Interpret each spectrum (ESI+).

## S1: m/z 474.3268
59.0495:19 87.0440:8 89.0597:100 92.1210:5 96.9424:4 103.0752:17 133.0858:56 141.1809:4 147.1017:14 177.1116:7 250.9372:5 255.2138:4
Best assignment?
C21H48NO10+; most likely C21H44O10 as [M+NH4]+. No structure assigned. Likely class: Organooxygen compounds. Retention 3.3 min.
Annotated peaks: m/z 177.1116 C8H17O4+; m/z 147.1017 C7H15O3+; m/z 133.0858 C6H13O3+; m/z 103.0752 C5H11O2+; m/z 89.0597 C4H9O2+; m/z 87.0440 C4H7O2+; m/z 59.0495 C3H7O+
Chance of each structure for C21H44O10 [M+NH4]+: CCOCCOCCOCCOCCOCCOCCOCCOCCOCCOC 0.12; something else 0.88

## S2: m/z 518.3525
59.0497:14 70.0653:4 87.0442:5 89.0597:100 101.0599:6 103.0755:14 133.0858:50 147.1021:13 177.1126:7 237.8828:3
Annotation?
C23H52NO11+; most likely C23H48O11 as [M+NH4]+. No structure assigned. Likely class: Organooxygen compounds. Retention 3.4 min.
Annotated peaks: m/z 177.1126 C8H17O4+; m/z 147.1021 C7H15O3+; m/z 133.0858 C6H13O3+; m/z 103.0755 C5H11O2+; m/z 101.0599 C5H9O2+; m/z 89.0597 C4H9O2+; m/z 87.0442 C4H7O2+; m/z 59.0497 C3H7O+

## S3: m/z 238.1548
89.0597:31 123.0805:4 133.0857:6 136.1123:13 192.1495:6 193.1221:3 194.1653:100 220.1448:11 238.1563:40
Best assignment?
C12H20N3O2+; most likely C12H19N3O2 as [M+H]+. No structure assigned. Retention 3.4 min.
Annotated peaks: m/z 238.1563 precursor; m/z 220.1448 C12H18N3O+ loss of H2O; m/z 194.1653 C11H20N3+ loss of CO2; m/z 192.1495 C11H18N3+ loss of CH2O2; m/z 136.1123 C9H14N+

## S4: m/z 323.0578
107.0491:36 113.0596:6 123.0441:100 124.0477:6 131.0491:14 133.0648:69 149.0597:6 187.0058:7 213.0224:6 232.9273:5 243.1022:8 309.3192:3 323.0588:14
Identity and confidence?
C15H15O6S+; most likely C15H14O6S as [M+H]+. No structure assigned. Retention 3.4 min.
Annotated peaks: m/z 323.0588 precursor; m/z 243.1022 C15H15O3+ loss of SO3; m/z 213.0224 C9H9O4S+; m/z 187.0058 C7H7O4S+; m/z 149.0597 C9H9O2+; m/z 133.0648 C9H9O+; m/z 131.0491 C9H7O+; m/z 123.0441 C7H7O2+; m/z 113.0596 C6H9O2+; m/z 107.0491 C7H7O+
Chance of each structure for C15H14O6S [M+H]+: O=S(=O)(O)Oc1ccc(C2COc3cc(O)ccc3C2)cc1 0.31; something else 0.69

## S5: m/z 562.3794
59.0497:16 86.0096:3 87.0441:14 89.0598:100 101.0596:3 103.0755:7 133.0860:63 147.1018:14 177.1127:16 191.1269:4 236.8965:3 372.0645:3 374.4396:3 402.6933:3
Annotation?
C25H56NO12+; most likely C25H52O12 as [M+NH4]+. No structure assigned. Likely class: Organooxygen compounds. Retention 3.5 min.
Annotated peaks: m/z 177.1127 C8H17O4+; m/z 147.1018 C7H15O3+; m/z 133.0860 C6H13O3+; m/z 103.0755 C5H11O2+; m/z 89.0598 C4H9O2+; m/z 87.0441 C4H7O2+; m/z 59.0497 C3H7O+
Chance of each structure for C25H52O12 [M+NH4]+: CC(C)OCCOCCOCCOCCOCCOCCOCCOCCOCCOCCOCCO 0.06; CCOCCOCCOCCOCCOCCOCCOCCOCCOCCOCCOCCOC 0.05; CC(COCCOCCOCCOCCOCCO)OCC(C)OCC(C)OCCOCCOCCO (in silico) 0.04; something else 0.85

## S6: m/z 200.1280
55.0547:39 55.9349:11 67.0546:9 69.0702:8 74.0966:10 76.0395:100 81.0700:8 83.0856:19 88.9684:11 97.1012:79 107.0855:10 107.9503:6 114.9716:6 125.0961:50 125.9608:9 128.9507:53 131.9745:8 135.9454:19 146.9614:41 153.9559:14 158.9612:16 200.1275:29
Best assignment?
Composition C10H18NO3+; not identified further. Likely class: Carboxylic acids and derivatives. Retention 3.5 min.
Annotated peaks: m/z 200.1275 precursor; m/z 125.0961 C8H13O+ loss of C2H5NO2; m/z 107.0855 C8H11+ loss of C2H7NO3; m/z 97.1012 C7H13+; m/z 83.0856 C6H11+; m/z 81.0700 C6H9+; m/z 76.0395 C2H6NO2+; m/z 74.0966 C4H12N+; m/z 69.0702 C5H9+; m/z 67.0546 C5H7+; m/z 55.0547 C4H7+

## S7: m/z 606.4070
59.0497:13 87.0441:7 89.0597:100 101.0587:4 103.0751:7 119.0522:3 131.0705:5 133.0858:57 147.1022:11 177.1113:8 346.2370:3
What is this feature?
C27H60NO13+; most likely C27H56O13 as [M+NH4]+. No structure assigned. Retention 3.5 min.
Annotated peaks: m/z 177.1113 C8H17O4+; m/z 147.1022 C7H15O3+; m/z 133.0858 C6H13O3+; m/z 131.0705 C6H11O3+; m/z 103.0751 C5H11O2+; m/z 89.0597 C4H9O2+; m/z 87.0441 C4H7O2+; m/z 59.0497 C3H7O+

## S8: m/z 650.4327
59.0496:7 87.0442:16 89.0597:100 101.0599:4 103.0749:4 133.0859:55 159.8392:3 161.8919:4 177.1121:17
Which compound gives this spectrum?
C29H64NO14+; most likely C29H60O14 as [M+NH4]+. No structure assigned. Likely class: Organooxygen compounds. Retention 3.6 min.
Annotated peaks: m/z 177.1121 C8H17O4+; m/z 133.0859 C6H13O3+; m/z 103.0749 C5H11O2+; m/z 101.0599 C5H9O2+; m/z 89.0597 C4H9O2+; m/z 87.0442 C4H7O2+; m/z 59.0496 C3H7O+

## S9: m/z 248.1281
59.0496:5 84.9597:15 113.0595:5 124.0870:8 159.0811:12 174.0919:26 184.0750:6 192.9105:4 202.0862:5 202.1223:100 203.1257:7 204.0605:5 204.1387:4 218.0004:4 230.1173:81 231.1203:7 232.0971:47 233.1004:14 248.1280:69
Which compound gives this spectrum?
Composition C14H18NO3+; not identified further. Retention 3.7 min.
Annotated peaks: m/z 248.1280 precursor; m/z 232.0971 C13H14NO3+ loss of CH4; m/z 230.1173 C14H16NO2+ loss of H2O; m/z 202.1223 C13H16NO+ loss of CH2O2; m/z 202.0862 C12H12NO2+ loss of C2H6O; m/z 184.0750 C12H10NO+ loss of C2H8O2; m/z 174.0919 C11H12NO+ loss of C3H6O2; m/z 159.0811 C11H11O+ loss of C3H7NO2; m/z 113.0595 C6H9O2+; m/z 59.0496 C3H7O+

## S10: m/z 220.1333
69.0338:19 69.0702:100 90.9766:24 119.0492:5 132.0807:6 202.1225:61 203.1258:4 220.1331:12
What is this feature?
C13H18NO2+; most likely C13H17NO2 as [M+H]+. No structure assigned. Retention 3.8 min.
Annotated peaks: m/z 220.1331 precursor; m/z 202.1225 C13H16NO+ loss of H2O; m/z 132.0807 C9H10N+ loss of C4H8O2; m/z 119.0492 C8H7O+; m/z 69.0702 C5H9+; m/z 69.0338 C4H5O+

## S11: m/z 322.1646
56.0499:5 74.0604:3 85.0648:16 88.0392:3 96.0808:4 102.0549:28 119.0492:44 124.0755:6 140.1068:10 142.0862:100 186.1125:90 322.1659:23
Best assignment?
Composition C17H24NO5+; not identified further. Retention 3.9 min.
Annotated peaks: m/z 322.1659 precursor; m/z 186.1125 C9H16NO3+; m/z 142.0862 C7H12NO2+; m/z 140.1068 C8H14NO+; m/z 124.0755 C7H10NO+; m/z 119.0492 C8H7O+; m/z 102.0549 C4H8NO2+; m/z 85.0648 C5H9O+; m/z 56.0499 C3H6N+

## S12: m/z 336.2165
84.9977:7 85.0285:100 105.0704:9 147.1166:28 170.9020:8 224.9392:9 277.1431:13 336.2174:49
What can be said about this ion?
Composition C19H30NO4+; not identified further. Likely class: Fatty Acyls. Retention 4.0 min.
Annotated peaks: m/z 336.2174 precursor; m/z 277.1431 C16H21O4+ loss of C3H9N; m/z 147.1166 C11H15+; m/z 105.0704 C8H9+; m/z 85.0285 C4H5O2+

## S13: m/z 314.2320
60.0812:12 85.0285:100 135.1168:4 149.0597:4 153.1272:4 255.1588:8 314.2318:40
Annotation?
Lipid CAR 10:1 (C17H32NO4, [M]+), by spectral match. Retention 4.4 min.
Annotated peaks: m/z 314.2318 precursor; m/z 255.1588 C14H23O4+ loss of C3H9N; m/z 153.1272 C10H17O+; m/z 135.1168 C10H15+; m/z 85.0285 C4H5O2+; m/z 60.0812 C3H10N+

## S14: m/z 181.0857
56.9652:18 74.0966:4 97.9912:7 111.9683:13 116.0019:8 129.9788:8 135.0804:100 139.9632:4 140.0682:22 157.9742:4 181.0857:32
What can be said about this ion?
C10H13O3+; most likely C10H12O3 as [M+H]+. No structure assigned. Retention 4.7 min.
Annotated peaks: m/z 181.0857 precursor; m/z 135.0804 C9H11O+ loss of CH2O2

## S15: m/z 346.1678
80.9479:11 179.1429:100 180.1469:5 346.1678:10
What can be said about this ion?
Composition C16H28NO5S+; not identified further. Retention 4.7 min.
Annotated peaks: m/z 346.1678 precursor; m/z 179.1429 C12H19O+

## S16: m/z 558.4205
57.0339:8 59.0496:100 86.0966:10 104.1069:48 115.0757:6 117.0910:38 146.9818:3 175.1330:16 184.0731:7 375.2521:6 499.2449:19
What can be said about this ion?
Composition C27H60NO10+; not identified further. Retention 5.0 min.
Annotated peaks: m/z 175.1330 C9H19O3+; m/z 117.0910 C6H13O2+; m/z 115.0757 C6H11O2+; m/z 59.0496 C3H7O+; m/z 57.0339 C3H5O+

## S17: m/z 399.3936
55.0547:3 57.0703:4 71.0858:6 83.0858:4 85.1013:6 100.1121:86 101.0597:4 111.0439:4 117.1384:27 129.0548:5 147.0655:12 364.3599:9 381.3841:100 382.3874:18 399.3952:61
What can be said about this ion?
Composition C24H51N2O2+; not identified further. Retention 5.5 min.
Annotated peaks: m/z 399.3952 precursor; m/z 381.3841 C24H49N2O+ loss of H2O; m/z 117.1384 C6H17N2+; m/z 111.0439 C6H7O2+; m/z 101.0597 C5H9O2+; m/z 100.1121 C6H14N+; m/z 85.1013 C6H13+; m/z 71.0858 C5H11+

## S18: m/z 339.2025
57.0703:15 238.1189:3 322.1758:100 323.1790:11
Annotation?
C16H27N4O4+; most likely C16H23N3O4 as [M+NH4]+. No structure assigned. Retention 5.6 min.
Annotated peaks: m/z 322.1758 C16H24N3O4+ loss of NH3; m/z 57.0703 C4H9+
Chance of each structure for C16H23N3O4 [M+NH4]+: CC(C)(C)C(=O)Nc1cc(NC(=O)C(C)(C)C)cc([N+](=O)[O-])c1 0.45; something else 0.55

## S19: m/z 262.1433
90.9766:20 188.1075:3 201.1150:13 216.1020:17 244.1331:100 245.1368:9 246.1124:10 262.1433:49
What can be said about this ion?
C15H20NO3+; most likely C15H19NO3 as [M+H]+. No structure assigned. Retention 5.8 min.
Annotated peaks: m/z 262.1433 precursor; m/z 246.1124 C14H16NO3+ loss of CH4; m/z 244.1331 C15H18NO2+ loss of H2O; m/z 216.1020 C13H14NO2+ loss of C2H6O; m/z 201.1150 C13H15NO+•
Chance of each structure for C15H19NO3 [M+H]+: CCN(CC)c1ccc2c(C)c(CO)c(=O)oc2c1 0.36; something else 0.64

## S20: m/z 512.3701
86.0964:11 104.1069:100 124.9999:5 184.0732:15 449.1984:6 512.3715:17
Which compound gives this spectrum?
C25H55NO7P+; most likely C25H54NO7P as [M+H]+. No structure assigned. Likely class: Glycerophospholipids. Retention 6.2 min.
Annotated peaks: m/z 512.3715 precursor; m/z 184.0732 C5H15NO4P+; m/z 124.9999 C2H6O4P+; m/z 104.1069 C5H14NO+; m/z 86.0964 C5H12N+
Chance of each structure for C25H54NO7P [M+H]+: 1-O-(2-methoxyhexadecyl)-glycerol-3-phosphocholine, CCCCCCCCCCCCCCC(COCC(O)COP(=O)([O-])OCC[N+](C)(C)C)OC 0.47; something else 0.53
